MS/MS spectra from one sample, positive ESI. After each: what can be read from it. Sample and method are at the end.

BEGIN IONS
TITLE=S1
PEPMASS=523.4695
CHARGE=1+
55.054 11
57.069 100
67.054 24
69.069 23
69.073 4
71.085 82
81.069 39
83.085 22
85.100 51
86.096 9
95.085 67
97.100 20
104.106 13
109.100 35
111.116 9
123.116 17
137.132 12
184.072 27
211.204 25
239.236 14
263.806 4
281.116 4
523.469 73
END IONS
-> C33H63O4+; most likely C33H64O5 as [M+H-H2O]+. No structure assigned. Class: Glycerolipids. (p = 0.94). Elutes at 15.8 min.
Peak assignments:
- 55.054: C4H7+
- 57.069: C4H9+
- 67.054: C5H7+
- 69.069: C5H9+
- 71.085: C5H11+
- 81.069: C6H9+
- 83.085: C6H11+
- 85.100: C6H13+
- 95.085: C7H11+
- 97.100: C7H13+
- 109.100: C8H13+
- 111.116: C8H15+
- 123.116: C9H15+
- 137.132: C10H17+
- 211.204: C14H27O+
- 239.236: C16H31O+
- 523.469: precursor

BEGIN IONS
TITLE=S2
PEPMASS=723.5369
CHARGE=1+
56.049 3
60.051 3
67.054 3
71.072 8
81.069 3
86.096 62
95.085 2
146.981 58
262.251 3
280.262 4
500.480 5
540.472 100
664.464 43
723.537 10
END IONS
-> Lipid SM 34:2;O2 (C39H77N2O6P, [M+Na]+); chains and positions are not fixed. (p = 0.98). Elutes at 15.8 min.
Peak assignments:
- 86.096: C5H12N+
- 146.981: C2H5NaO4P+
- 280.262: C18H34NO+
- 500.480: C34H62NO+
- 664.464: C36H68NNaO6P+ (loss of C3H9N)
- 723.537: precursor

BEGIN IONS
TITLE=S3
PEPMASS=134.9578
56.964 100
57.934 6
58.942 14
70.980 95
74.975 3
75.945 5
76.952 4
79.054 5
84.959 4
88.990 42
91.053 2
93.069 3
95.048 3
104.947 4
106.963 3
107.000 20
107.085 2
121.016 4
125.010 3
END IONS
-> No confident match or formula. Elutes at 15.9 min.

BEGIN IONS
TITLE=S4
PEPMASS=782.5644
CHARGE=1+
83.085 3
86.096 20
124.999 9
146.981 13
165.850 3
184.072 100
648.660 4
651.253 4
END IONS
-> The ion is C42H82NNaO8P+. Class: Glycerophospholipids. (p = 0.95). Elutes at 15.9 min.
Peak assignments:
- 86.096: C5H12N+
- 146.981: C2H5NaO4P+

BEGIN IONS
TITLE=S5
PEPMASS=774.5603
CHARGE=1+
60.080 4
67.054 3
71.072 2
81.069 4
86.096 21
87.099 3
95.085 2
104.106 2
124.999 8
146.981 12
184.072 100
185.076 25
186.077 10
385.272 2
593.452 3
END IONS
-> The ion is C42H81NO9P+. Class: Glycerophospholipids. (p = 0.95). Elutes at 15.9 min.
Peak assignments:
- 60.080: C3H10N+
- 86.096: C5H12N+
- 124.999: C2H6O4P+
- 184.072: C5H15NO4P+

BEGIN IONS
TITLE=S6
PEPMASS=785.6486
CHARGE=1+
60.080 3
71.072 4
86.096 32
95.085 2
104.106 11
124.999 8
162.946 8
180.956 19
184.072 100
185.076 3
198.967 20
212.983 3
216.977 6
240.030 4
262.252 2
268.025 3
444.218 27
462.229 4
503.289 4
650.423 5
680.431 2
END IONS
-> Level 3: SM 40:2;O2 | C45H89N2O6P | [M+H]+. Elutes at 15.9 min.
Peak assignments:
- 86.096: C5H12N+
- 104.106: C5H14NO+
- 124.999: C2H6O4P+
- 184.072: C5H15NO4P+

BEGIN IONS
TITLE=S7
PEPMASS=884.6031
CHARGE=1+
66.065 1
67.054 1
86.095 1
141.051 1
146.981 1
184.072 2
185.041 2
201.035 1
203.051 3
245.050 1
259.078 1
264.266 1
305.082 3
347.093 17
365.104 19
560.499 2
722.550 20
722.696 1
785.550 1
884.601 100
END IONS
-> Lipid Hex2Cer 34:1;O2 (C46H87NO13, [M+Na]+); chains and positions are not fixed. (p = 0.92). Elutes at 16.0 min.
Peak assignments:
- 86.095: C5H12N+
- 185.041: C6H10NaO5+
- 201.035: C6H10NaO6+
- 203.051: C6H12NaO6+
- 264.266: C18H34N+
- 305.082: C10H18NaO9+
- 884.601: precursor

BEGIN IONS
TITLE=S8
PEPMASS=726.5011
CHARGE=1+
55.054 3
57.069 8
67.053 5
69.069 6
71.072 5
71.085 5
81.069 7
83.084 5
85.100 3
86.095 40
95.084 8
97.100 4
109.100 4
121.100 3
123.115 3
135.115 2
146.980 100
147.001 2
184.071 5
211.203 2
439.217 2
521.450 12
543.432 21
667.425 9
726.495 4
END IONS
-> Lipid PC 30:1 (C38H74NO8P, [M+Na]+); chains and positions are not fixed. (p = 0.92). Elutes at 16.0 min.
Peak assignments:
- 57.069: C4H9+
- 67.053: C5H7+
- 69.069: C5H9+
- 71.085: C5H11+
- 81.069: C6H9+
- 83.084: C6H11+
- 86.095: C5H12N+
- 95.084: C7H11+
- 109.100: C8H13+
- 146.980: C2H5NaO4P+
- 521.450: C31H62NaO4+
- 543.432: C33H60NaO4+ (loss of C5H14NO4P)
- 667.425: C35H65NaO8P+ (loss of C3H9N)
- 726.495: precursor

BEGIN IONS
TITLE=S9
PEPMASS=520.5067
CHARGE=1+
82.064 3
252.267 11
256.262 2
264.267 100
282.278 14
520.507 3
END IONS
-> Head-group and chain ions give ceramide: Cer 18:1;O2/16:0, C34H67NO3, [M+H-H2O]+. Double-bond positions are not determined. Elutes at 16.0 min.
Peak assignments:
- 252.267: C17H34N+
- 264.267: C18H34N+
- 282.278: C18H36NO+
- 520.507: precursor

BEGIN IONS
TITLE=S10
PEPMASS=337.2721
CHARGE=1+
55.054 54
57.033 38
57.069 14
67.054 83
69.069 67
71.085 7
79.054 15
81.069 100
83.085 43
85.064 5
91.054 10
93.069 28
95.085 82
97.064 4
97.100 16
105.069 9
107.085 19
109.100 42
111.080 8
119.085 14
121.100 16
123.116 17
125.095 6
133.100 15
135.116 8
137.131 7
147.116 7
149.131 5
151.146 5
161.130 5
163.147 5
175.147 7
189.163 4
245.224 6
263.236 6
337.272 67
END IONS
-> The ion is C21H37O3+. May be an in-source fragment. (p = 1.00). Elutes at 16.0 min.
Peak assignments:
- 55.054: C4H7+
- 57.033: C3H5O+
- 57.069: C4H9+
- 67.054: C5H7+
- 69.069: C5H9+
- 71.085: C5H11+
- 79.054: C6H7+
- 81.069: C6H9+
- 83.085: C6H11+
- 85.064: C5H9O+
- 91.054: C7H7+
- 93.069: C7H9+
- 95.085: C7H11+
- 97.064: C6H9O+
- 97.100: C7H13+
- 105.069: C8H9+
- 107.085: C8H11+
- 109.100: C8H13+
- 111.080: C7H11O+
- 119.085: C9H11+
- 121.100: C9H13+
- 123.116: C9H15+
- 125.095: C8H13O+
- 133.100: C10H13+
- 135.116: C10H15+
- 137.131: C10H17+
- 147.116: C11H15+ (loss of C10H22O3)
- 149.131: C11H17+ (loss of C10H20O3)
- 151.146: C11H19+ (loss of C10H18O3)
- 163.147: C12H19+ (loss of C9H18O3)
- 175.147: C13H19+ (loss of C8H18O3)
- 245.224: C18H29+ (loss of C3H8O3)
- 337.272: precursor

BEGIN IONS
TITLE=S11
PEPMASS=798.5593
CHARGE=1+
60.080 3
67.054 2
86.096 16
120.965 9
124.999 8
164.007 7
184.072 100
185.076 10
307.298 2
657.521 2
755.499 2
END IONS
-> Lipid PC 36:4;O (C44H80NO9P, [M+H]+); chains and positions are not fixed. (p = 0.93). Elutes at 16.1 min.
Peak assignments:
- 86.096: C5H12N+
- 124.999: C2H6O4P+
- 184.072: C5H15NO4P+

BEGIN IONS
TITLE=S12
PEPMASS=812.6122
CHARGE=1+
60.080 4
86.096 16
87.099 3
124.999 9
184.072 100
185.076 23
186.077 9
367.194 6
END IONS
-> Level 3: PC 38:3 | C46H86NO8P | [M+H]+. Only the total of carbons and double bonds is known. Elutes at 16.1 min.
Peak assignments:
- 86.096: C5H12N+
- 124.999: C2H6O4P+
- 184.072: C5H15NO4P+

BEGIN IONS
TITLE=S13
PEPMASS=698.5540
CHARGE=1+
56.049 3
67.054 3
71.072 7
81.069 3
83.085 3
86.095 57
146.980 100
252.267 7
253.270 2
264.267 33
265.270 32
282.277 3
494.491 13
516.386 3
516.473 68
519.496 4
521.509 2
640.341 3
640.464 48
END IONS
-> HexCer 18:1;O2/16:1, C40H75NO8, [M+H]+; hexosylceramide by its class-specific fragments. Elutes at 16.1 min.
Peak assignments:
- 252.267: C17H34N+
- 264.267: C18H34N+
- 494.491: C32H64NO2+
- 516.473: C34H62NO2+ (loss of C6H14O6)

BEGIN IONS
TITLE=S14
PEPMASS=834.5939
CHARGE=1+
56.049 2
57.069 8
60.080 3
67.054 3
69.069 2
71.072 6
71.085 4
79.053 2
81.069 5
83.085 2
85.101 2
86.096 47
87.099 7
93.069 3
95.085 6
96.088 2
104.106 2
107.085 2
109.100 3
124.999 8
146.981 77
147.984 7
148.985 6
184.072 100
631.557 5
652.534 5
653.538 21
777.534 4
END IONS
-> Lipid PC 40:6 (C48H84NO8P, [M+H]+); chains and positions are not fixed. (p = 0.92). Elutes at 16.1 min.
Peak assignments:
- 57.069: C4H9+
- 71.085: C5H11+
- 81.069: C6H9+
- 86.096: C5H12N+
- 95.085: C7H11+
- 124.999: C2H6O4P+
- 184.072: C5H15NO4P+

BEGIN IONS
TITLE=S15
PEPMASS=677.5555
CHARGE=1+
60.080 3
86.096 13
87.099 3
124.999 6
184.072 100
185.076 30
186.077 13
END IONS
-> Lipid: SM 32:0;O2 (C37H77N2O6P, [M+H]+). Elutes at 16.1 min.
Peak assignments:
- 86.096: C5H12N+
- 124.999: C2H6O4P+
- 184.072: C5H15NO4P+

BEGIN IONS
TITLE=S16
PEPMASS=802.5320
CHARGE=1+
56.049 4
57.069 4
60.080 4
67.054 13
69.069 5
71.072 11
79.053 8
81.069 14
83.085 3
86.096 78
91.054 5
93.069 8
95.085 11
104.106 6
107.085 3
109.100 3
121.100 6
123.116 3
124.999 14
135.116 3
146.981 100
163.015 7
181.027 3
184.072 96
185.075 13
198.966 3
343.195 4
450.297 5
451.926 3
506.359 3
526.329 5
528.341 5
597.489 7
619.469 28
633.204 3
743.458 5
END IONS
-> The ion is C44H78NNaO8P+. Class: Glycerophospholipids. (p = 0.97). Elutes at 16.2 min.
Peak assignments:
- 57.069: C4H9+
- 60.080: C3H10N+
- 67.054: C5H7+
- 69.069: C5H9+
- 79.053: C6H7+
- 81.069: C6H9+
- 86.096: C5H12N+
- 91.054: C7H7+
- 93.069: C7H9+
- 95.085: C7H11+
- 104.106: C5H14NO+
- 121.100: C9H13+
- 146.981: C2H5NaO4P+
- 528.341: C28H51NO6P+
- 619.469: C41H63O4+ (loss of C3H15NNaO4P)
- 743.458: C41H69NaO8P+ (loss of C3H9N)

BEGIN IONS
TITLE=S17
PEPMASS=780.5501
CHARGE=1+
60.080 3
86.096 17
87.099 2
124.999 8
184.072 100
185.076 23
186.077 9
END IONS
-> [M+H]+ of PC 36:5, C44H78NO8P (rule-based lipid annotation). Elutes at 16.2 min.
Peak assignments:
- 86.096: C5H12N+
- 124.999: C2H6O4P+
- 184.072: C5H15NO4P+

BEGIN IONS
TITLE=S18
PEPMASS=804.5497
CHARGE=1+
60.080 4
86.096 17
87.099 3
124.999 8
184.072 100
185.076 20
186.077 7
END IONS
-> phosphatidylcholine; PC 38:7; C46H78NO8P; [M+H]+. Elutes at 16.3 min.
Peak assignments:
- 86.096: C5H12N+
- 124.999: C2H6O4P+
- 184.072: C5H15NO4P+

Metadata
Organism: Homo sapiens
Acquired on: Orbitrap Fusion Lumos
Study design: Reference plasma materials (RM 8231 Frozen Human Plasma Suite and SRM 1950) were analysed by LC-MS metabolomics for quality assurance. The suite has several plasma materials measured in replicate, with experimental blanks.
Run details: material: plasma (NIST SRM 1950); method: C18 HSS T3, positive mode; extract: cold ethanol protein precipitation
Study: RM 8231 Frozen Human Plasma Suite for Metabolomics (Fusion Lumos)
